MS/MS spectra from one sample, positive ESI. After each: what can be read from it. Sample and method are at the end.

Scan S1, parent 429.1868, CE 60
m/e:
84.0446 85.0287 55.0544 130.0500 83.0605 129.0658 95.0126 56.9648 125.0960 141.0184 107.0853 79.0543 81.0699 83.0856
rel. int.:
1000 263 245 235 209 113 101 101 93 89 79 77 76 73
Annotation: Composition C19H29N2O9+; not identified further. Another ion of the same compound would help confirm this.
Assigned peaks: m/z 55.0544 C4H7+; m/z 79.0543 C6H7+; m/z 81.0699 C6H9+; m/z 83.0605 C4H7N2+; m/z 83.0856 C6H11+; m/z 84.0446 C4H6NO+; m/z 85.0287 C4H5O2+; m/z 95.0126 C5H3O2+; m/z 107.0853 C8H11+; m/z 125.0960 C8H13O+; m/z 129.0658 C5H9N2O2+; m/z 130.0500 C5H8NO3+; m/z 141.0184 C6H5O4+

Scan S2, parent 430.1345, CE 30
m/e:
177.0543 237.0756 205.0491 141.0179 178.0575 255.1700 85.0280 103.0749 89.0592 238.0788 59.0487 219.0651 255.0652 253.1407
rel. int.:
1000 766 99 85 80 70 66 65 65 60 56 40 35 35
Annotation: Ion C18H24NO11+, likely [M+NH4]+ of C18H20O11; structure open. Likely class: Organooxygen compounds.
Assigned peaks: m/z 59.0487 C3H7O+; m/z 85.0280 C4H5O2+; m/z 89.0592 C4H9O2+; m/z 103.0749 C5H11O2+; m/z 141.0179 C6H5O4+; m/z 177.0543 C10H9O3+; m/z 205.0491 C11H9O4+; m/z 237.0756 C12H13O5+
Ranked candidates for C18H20O11 [M+NH4]+: COc1c(OC2OC(C(=O)O)C(O)C(O)C2O)c(CCC(=O)O)cc2ccoc12 (in silico) (0.10); COc1c(CCC(=O)O)c(OC2OC(C(=O)O)C(O)C(O)C2O)cc2occc12 (in silico) (0.03); none of these (0.87)

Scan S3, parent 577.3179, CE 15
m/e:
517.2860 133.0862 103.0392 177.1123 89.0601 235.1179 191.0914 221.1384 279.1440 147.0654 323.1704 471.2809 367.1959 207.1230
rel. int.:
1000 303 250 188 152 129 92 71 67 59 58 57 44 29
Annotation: Formula only (level 4): ion C23H48F2N4O8P+; adduct uncertain.
Assigned peaks: m/z 89.0601 C4H9O2+; m/z 103.0392 C4H7O3+; m/z 133.0862 C6H13O3+; m/z 147.0654 C6H11O4+; m/z 177.1123 C8H17O4+; m/z 191.0914 C8H15O5+; m/z 221.1384 C10H21O5+; m/z 367.1959 C16H30F2N2O3P+; m/z 471.2809 C21H42F2N2O5P+; m/z 517.2860 C22H44F2N2O7P+

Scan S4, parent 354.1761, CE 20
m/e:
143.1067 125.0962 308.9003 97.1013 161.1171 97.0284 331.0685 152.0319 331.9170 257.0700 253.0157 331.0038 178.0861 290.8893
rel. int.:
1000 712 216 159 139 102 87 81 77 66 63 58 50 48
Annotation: Ion C14H28NO9+, likely [M+NH4]+ of C14H24O9; structure open.
Assigned peaks: m/z 97.0284 C5H5O2+; m/z 97.1013 C7H13+; m/z 125.0962 C8H13O+; m/z 143.1067 C8H15O2+; m/z 161.1171 C8H17O3+; m/z 178.0861 C10H12NO2+

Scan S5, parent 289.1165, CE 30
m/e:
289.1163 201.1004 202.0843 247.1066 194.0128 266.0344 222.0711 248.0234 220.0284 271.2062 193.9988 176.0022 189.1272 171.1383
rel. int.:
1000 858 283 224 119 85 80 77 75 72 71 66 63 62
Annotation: Ion C13H18N2NaO4+, likely [M+Na]+ of C13H18N2O4; structure open. Likely class: Carboxylic acids and derivatives.
Assigned peaks: m/z 201.1004 C10H14N2NaO+; m/z 202.0843 C10H13NNaO2+; m/z 247.1066 C11H16N2NaO3+; m/z 289.1163 C13H18N2NaO4+ (precursor)

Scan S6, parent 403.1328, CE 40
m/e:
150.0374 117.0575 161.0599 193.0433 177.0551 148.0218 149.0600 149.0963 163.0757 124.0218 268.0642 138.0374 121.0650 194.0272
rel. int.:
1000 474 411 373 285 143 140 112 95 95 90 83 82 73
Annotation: Ion C20H23N2O5S+, likely [M+H]+ of C20H22N2O5S; structure open. Likely class: Benzothiazepines.
Assigned peaks: m/z 117.0575 C8H7N+•; m/z 121.0650 C8H9O+; m/z 124.0218 C6H6NS+; m/z 138.0374 C7H8NS+; m/z 148.0218 C8H6NS+; m/z 149.0600 C9H9O2+; m/z 149.0963 C10H13O+; m/z 150.0374 C8H8NS+; m/z 161.0599 C10H9O2+; m/z 163.0757 C10H11O2+; m/z 177.0551 C10H9O3+; m/z 193.0433 C9H9N2OS+; m/z 194.0272 C9H8NO2S+; m/z 268.0642 C12H14NO4S+

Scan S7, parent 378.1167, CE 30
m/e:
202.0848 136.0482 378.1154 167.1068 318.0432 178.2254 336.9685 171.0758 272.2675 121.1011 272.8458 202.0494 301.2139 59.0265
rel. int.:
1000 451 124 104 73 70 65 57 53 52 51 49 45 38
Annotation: Composition C16H21NNaO8+; not identified further. Another ion of the same compound would help confirm this.
Assigned peaks: m/z 121.1011 C9H13+; m/z 167.1068 C10H15O2+; m/z 202.0494 C11H8NO3+; m/z 202.0848 C10H13NNaO2+; m/z 378.1154 C16H21NNaO8+ (precursor)

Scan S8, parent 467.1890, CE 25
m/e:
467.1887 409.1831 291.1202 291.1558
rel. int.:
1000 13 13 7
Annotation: Composition C21H32NaO10+; not identified further.
Assigned peaks: m/z 291.1202 C14H20NaO5+; m/z 409.1831 C19H30NaO8+; m/z 467.1887 C21H32NaO10+ (precursor)

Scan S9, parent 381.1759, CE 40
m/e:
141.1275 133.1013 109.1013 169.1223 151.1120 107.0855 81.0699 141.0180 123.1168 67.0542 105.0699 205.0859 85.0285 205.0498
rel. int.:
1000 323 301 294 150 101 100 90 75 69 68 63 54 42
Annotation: Ion C16H29O10+, likely [M+H]+ of C16H28O10; structure open.
Assigned peaks: m/z 67.0542 C5H7+; m/z 81.0699 C6H9+; m/z 85.0285 C4H5O2+; m/z 105.0699 C8H9+; m/z 107.0855 C8H11+; m/z 109.1013 C8H13+; m/z 123.1168 C9H15+; m/z 133.1013 C10H13+; m/z 141.0180 C6H5O4+; m/z 141.1275 C9H17O+; m/z 151.1120 C10H15O+; m/z 169.1223 C10H17O2+; m/z 205.0498 C11H9O4+; m/z 205.0859 C12H13O3+

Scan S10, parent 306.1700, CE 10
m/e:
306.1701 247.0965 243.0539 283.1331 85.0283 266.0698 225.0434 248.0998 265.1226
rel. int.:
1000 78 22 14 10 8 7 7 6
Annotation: Composition C17H24NO4+; not identified further. Possibly formed in the source.
Assigned peaks: m/z 85.0283 C4H5O2+; m/z 247.0965 C14H15O4+; m/z 306.1701 C17H24NO4+ (precursor)

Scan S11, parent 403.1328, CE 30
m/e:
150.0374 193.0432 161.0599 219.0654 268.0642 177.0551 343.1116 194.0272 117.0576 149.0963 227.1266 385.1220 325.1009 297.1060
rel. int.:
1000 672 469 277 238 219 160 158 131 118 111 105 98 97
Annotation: Composition C20H23N2O5S+; not identified further. Likely class: Benzothiazepines.
Assigned peaks: m/z 117.0576 C8H7N+•; m/z 149.0963 C10H13O+; m/z 150.0374 C8H8NS+; m/z 161.0599 C10H9O2+; m/z 177.0551 C10H9O3+; m/z 193.0432 C9H9N2OS+; m/z 194.0272 C9H8NO2S+; m/z 219.0654 C12H11O4+; m/z 268.0642 C12H14NO4S+; m/z 297.1060 C17H17N2OS+; m/z 325.1009 C18H17N2O2S+; m/z 343.1116 C18H19N2O3S+; m/z 385.1220 C20H21N2O4S+

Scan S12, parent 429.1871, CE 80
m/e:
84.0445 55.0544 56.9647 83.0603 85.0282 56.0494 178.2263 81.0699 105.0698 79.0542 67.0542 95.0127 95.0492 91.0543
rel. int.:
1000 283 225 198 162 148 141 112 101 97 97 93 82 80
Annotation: Composition C19H29N2O9+; not identified further. Another ion of the same compound would help confirm this.
Assigned peaks: m/z 55.0544 C4H7+; m/z 56.0494 C3H6N+; m/z 67.0542 C5H7+; m/z 79.0542 C6H7+; m/z 81.0699 C6H9+; m/z 83.0603 C4H7N2+; m/z 84.0445 C4H6NO+; m/z 85.0282 C4H5O2+; m/z 91.0543 C7H7+; m/z 95.0127 C5H3O2+; m/z 95.0492 C6H7O+; m/z 105.0698 C8H9+

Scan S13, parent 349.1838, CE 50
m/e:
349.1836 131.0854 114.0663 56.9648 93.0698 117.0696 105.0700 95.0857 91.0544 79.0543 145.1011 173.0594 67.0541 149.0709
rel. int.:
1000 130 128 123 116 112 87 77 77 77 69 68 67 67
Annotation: C14H30O8, seen as [M+Na]+; assigned to heptaethylene glycol, OCCOCCOCCOCCOCCOCCOCCO. Likely class: Organooxygen compounds. Another ion of the same compound would help confirm this.
Assigned peaks: m/z 67.0541 C5H7+; m/z 79.0543 C6H7+; m/z 91.0544 C7H7+; m/z 93.0698 C7H9+; m/z 95.0857 C7H11+; m/z 105.0700 C8H9+; m/z 117.0696 C9H9+; m/z 131.0854 C10H11+; m/z 145.1011 C11H13+; m/z 349.1836 C14H30NaO8+ (precursor)

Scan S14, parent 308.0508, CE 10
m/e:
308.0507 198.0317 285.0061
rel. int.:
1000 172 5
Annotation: C15H14ClNO2S, seen as [M+H]+; assigned to Clopidogrel carboxylic acid, O=C(O)C(c1ccccc1Cl)N1CCc2sccc2C1. Likely class: Carboxylic acids and derivatives.
Assigned peaks: m/z 198.0317 C9H9ClNO2+; m/z 308.0507 C15H15ClNO2S+ (precursor)
Ranked candidates for C15H14ClNO2S [M+H]+: Clopidogrel carboxylic acid, O=C(O)C(c1ccccc1Cl)N1CCc2sccc2C1 (0.90); none of these (0.10)

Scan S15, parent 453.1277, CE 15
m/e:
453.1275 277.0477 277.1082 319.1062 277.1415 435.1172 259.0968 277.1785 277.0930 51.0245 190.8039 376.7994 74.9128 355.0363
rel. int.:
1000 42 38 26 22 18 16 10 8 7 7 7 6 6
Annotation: Ion C16H18FN8O7+; neutral C16H17FN8O7, RDBE 12; structure open.
Assigned peaks: m/z 51.0245 CH4FO+; m/z 277.0930 C12H13N4O4+; m/z 277.1415 C12H17N6O2+; m/z 435.1172 C16H16FN8O6+; m/z 453.1275 C16H18FN8O7+ (precursor)

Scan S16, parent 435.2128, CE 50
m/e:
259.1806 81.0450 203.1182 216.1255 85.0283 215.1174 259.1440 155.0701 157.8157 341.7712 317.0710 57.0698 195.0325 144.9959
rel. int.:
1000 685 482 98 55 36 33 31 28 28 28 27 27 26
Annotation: Ion C22H31N2O7+, likely [M+H]+ of C22H30N2O7; structure open. Likely class: Organooxygen compounds.
Assigned peaks: m/z 81.0450 C4H5N2+; m/z 85.0283 C4H5O2+; m/z 203.1182 C12H15N2O+; m/z 259.1806 C16H23N2O+
Ranked candidates for C22H30N2O7 [M+H]+: Cc1cc(C(C)(C)C)c(OC2OC(C(=O)O)C(O)C(O)C2O)c(C)c1Cc1ncc[nH]1 (in silico) (0.09); Cc1cc(C(C)(C)C)c(O)c(C)c1Cc1nccn1C1OC(C(=O)O)C(O)C(O)C1O (in silico) (0.08); none of these (0.83)

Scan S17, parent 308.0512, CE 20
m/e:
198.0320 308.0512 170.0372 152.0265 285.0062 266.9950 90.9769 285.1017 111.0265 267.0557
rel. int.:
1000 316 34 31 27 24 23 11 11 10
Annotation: C15H14ClNO2S, seen as [M+H]+; assigned to Clopidogrel carboxylic acid, O=C(O)C(c1ccccc1Cl)N1CCc2sccc2C1. Likely class: Carboxylic acids and derivatives.
Assigned peaks: m/z 198.0320 C9H9ClNO2+; m/z 308.0512 C15H15ClNO2S+ (precursor)
Ranked candidates for C15H14ClNO2S [M+H]+: Clopidogrel carboxylic acid, O=C(O)C(c1ccccc1Cl)N1CCc2sccc2C1 (0.95); none of these (0.05)

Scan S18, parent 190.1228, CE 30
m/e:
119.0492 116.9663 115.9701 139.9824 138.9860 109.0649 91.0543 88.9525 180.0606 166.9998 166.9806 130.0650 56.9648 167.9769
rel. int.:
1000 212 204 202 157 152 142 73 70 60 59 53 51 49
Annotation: Composition C12H16NO+; not identified further. Likely class: Benzene and substituted derivatives.
Assigned peaks: m/z 91.0543 C7H7+; m/z 109.0649 C7H9O+; m/z 119.0492 C8H7O+; m/z 130.0650 C9H8N+

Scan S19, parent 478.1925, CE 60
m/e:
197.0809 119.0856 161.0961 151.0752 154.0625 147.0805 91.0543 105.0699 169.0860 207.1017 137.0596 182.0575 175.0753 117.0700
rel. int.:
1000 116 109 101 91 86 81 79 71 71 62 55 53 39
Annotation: Ion C20H32NO12+, likely [M+NH4]+ of C20H28O12; structure open.
Assigned peaks: m/z 91.0543 C7H7+; m/z 105.0699 C8H9+; m/z 119.0856 C9H11+; m/z 137.0596 C8H9O2+; m/z 147.0805 C10H11O+; m/z 151.0752 C9H11O2+; m/z 161.0961 C11H13O+; m/z 169.0860 C9H13O3+; m/z 175.0753 C11H11O2+; m/z 197.0809 C10H13O4+; m/z 207.1017 C12H15O3+

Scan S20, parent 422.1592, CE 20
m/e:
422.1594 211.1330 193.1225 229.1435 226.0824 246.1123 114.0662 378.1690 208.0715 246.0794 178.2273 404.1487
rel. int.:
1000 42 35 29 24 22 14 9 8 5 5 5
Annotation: Composition C19H25ClN5O4+; not identified further. Another ion of the same compound would help confirm this.
Assigned peaks: m/z 114.0662 C4H8N3O+; m/z 208.0715 C9H10N3O3+; m/z 226.0824 C9H12N3O4+; m/z 229.1435 C12H21O4+; m/z 246.0794 C13H13ClN3+; m/z 378.1690 C18H25ClN5O2+; m/z 404.1487 C19H23ClN5O3+; m/z 422.1594 C19H25ClN5O4+ (precursor)

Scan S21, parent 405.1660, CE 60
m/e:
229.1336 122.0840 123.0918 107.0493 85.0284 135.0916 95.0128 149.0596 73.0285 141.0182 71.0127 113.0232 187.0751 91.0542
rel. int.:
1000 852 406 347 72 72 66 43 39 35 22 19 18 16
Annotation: Tentative composition C20H25N2O7+.
Assigned peaks: m/z 85.0284 C4H5O2+; m/z 95.0128 C5H3O2+; m/z 107.0493 C7H7O+; m/z 122.0840 C7H10N2+•; m/z 123.0918 C7H11N2+; m/z 135.0916 C8H11N2+; m/z 149.0596 C9H9O2+; m/z 229.1336 C14H17N2O+

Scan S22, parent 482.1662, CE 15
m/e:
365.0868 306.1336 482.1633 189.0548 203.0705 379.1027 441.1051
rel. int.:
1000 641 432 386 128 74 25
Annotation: Composition C22H28NO11+; not identified further.
Assigned peaks: m/z 189.0548 C11H9O3+; m/z 203.0705 C12H11O3+; m/z 306.1336 C16H20NO5+; m/z 365.0868 C17H17O9+; m/z 379.1027 C18H19O9+; m/z 482.1633 C22H28NO11+ (precursor)

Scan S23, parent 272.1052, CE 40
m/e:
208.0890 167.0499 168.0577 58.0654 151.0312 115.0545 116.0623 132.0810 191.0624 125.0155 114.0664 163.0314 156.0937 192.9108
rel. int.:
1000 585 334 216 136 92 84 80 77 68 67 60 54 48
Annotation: Ion C13H19ClNO3+, likely [M+H]+ of C13H18ClNO3; structure open. Likely class: Carboxylic acids and derivatives.
Assigned peaks: m/z 58.0654 C3H8N+; m/z 115.0545 C9H7+; m/z 125.0155 C7H6Cl+; m/z 132.0810 C9H10N+; m/z 151.0312 C9H8Cl+; m/z 163.0314 C10H8Cl+; m/z 167.0499 C9H10ClN+•; m/z 168.0577 C9H11ClN+; m/z 191.0624 C12H12Cl+; m/z 208.0890 C12H15ClN+
Ranked candidates for C13H18ClNO3 [M+H]+: CCC(NC(C)C(O)c1ccc(Cl)cc1)C(=O)O (0.47); CCC(NCC(O)c1ccc(Cl)c(C)c1)C(=O)O (0.03); none of these (0.50)

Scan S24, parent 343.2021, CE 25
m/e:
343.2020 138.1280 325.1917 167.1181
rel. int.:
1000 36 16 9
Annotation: Ion C20H27N2O3+, likely [M+H]+ of C20H26N2O3; structure open.
Assigned peaks: m/z 138.1280 C9H16N+; m/z 167.1181 C9H15N2O+; m/z 325.1917 C20H25N2O2+; m/z 343.2020 C20H27N2O3+ (precursor)
Ranked candidates for C20H26N2O3 [M+H]+: CCC1CN2CCC1CC2C(=O)C1CC(=O)Nc2ccc(OC)cc21 (0.13); none of these (0.87)

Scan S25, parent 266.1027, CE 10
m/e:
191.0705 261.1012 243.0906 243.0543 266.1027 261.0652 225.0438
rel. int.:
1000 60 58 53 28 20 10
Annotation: Composition C13H16NO5+; not identified further. Likely class: Carboxylic acids and derivatives.
Assigned peaks: m/z 191.0705 C11H11O3+; m/z 266.1027 C13H16NO5+ (precursor)

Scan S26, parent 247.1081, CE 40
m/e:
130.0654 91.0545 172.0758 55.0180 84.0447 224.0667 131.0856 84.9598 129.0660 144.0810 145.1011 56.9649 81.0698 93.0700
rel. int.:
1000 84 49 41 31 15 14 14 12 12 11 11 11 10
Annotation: Composition C13H15N2O3+; not identified further. Likely class: Carboxylic acids and derivatives.
Assigned peaks: m/z 55.0180 C3H3O+; m/z 91.0545 C7H7+; m/z 130.0654 C9H8N+; m/z 172.0758 C11H10NO+

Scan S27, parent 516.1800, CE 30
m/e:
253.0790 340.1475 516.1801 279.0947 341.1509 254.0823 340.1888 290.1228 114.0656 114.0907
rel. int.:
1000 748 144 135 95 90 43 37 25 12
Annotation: Ion C25H30N3O7S+, likely [M+H]+ of C25H29N3O7S; structure open. Likely class: Benzothiazepines.
Assigned peaks: m/z 253.0790 C15H13N2S+; m/z 279.0947 C17H15N2S+; m/z 340.1475 C19H22N3OS+; m/z 516.1801 C25H30N3O7S+ (precursor)
Ranked candidates for C25H29N3O7S [M+H]+: O=C(O)C1OC(OCCN2CCN(C3=Nc4ccccc4Sc4ccccc43)CC2)C(O)C(O)C1O (in silico) (0.23); none of these (0.77)

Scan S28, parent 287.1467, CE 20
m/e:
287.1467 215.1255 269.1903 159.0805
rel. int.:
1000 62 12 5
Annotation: Composition C12H24NaO6+; not identified further.
Assigned peaks: m/z 159.0805 C11H11O+; m/z 215.1255 C9H20NaO4+; m/z 287.1467 C12H24NaO6+ (precursor)

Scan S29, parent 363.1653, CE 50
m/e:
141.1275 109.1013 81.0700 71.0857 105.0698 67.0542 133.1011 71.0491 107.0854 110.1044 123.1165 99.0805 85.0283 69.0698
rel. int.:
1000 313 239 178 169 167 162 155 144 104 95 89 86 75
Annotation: Ion C16H27O9+, likely [M+H]+ of C16H26O9; structure open.
Assigned peaks: m/z 67.0542 C5H7+; m/z 69.0698 C5H9+; m/z 71.0491 C4H7O+; m/z 71.0857 C5H11+; m/z 81.0700 C6H9+; m/z 85.0283 C4H5O2+; m/z 99.0805 C6H11O+; m/z 105.0698 C8H9+; m/z 107.0854 C8H11+; m/z 109.1013 C8H13+; m/z 123.1165 C9H15+; m/z 133.1011 C10H13+; m/z 141.1275 C9H17O+

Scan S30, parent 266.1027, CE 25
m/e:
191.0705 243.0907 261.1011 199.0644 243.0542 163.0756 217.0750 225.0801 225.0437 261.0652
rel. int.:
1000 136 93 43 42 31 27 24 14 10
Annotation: Composition C13H16NO5+; not identified further. Likely class: Carboxylic acids and derivatives.
Assigned peaks: m/z 191.0705 C11H11O3+

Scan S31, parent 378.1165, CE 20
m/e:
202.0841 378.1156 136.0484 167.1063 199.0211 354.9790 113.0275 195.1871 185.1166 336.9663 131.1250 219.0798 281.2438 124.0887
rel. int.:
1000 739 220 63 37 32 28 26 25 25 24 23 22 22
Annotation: Composition C16H21NNaO8+; not identified further. Another ion of the same compound would help confirm this.
Assigned peaks: m/z 167.1063 C10H15O2+; m/z 202.0841 C10H13NNaO2+; m/z 378.1156 C16H21NNaO8+ (precursor)

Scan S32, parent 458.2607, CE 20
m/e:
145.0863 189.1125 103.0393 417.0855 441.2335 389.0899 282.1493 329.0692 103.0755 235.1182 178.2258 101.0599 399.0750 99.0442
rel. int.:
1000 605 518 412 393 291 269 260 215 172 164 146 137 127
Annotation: Ion C19H40NO11+, likely [M+NH4]+ of C19H36O11; structure open. Likely class: Carboxylic acids and derivatives.
Assigned peaks: m/z 99.0442 C5H7O2+; m/z 101.0599 C5H9O2+; m/z 103.0393 C4H7O3+; m/z 103.0755 C5H11O2+; m/z 145.0863 C7H13O3+; m/z 189.1125 C9H17O4+; m/z 235.1182 C10H19O6+; m/z 441.2335 C19H37O11+
Ranked candidates for C19H36O11 [M+NH4]+: CCOC(=O)CCOCCOCCOCCOCCOCCOCCOCC(=O)O (0.46); none of these (0.54)

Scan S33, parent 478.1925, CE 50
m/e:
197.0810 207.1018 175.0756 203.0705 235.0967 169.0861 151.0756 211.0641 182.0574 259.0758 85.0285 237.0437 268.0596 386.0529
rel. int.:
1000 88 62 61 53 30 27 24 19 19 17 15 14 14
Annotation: Ion C20H32NO12+, likely [M+NH4]+ of C20H28O12; structure open.
Assigned peaks: m/z 175.0756 C11H11O2+; m/z 197.0810 C10H13O4+; m/z 203.0705 C12H11O3+; m/z 207.1018 C12H15O3+; m/z 235.0967 C13H15O4+

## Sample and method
Species named by the depositors: Homo sapiens
Title: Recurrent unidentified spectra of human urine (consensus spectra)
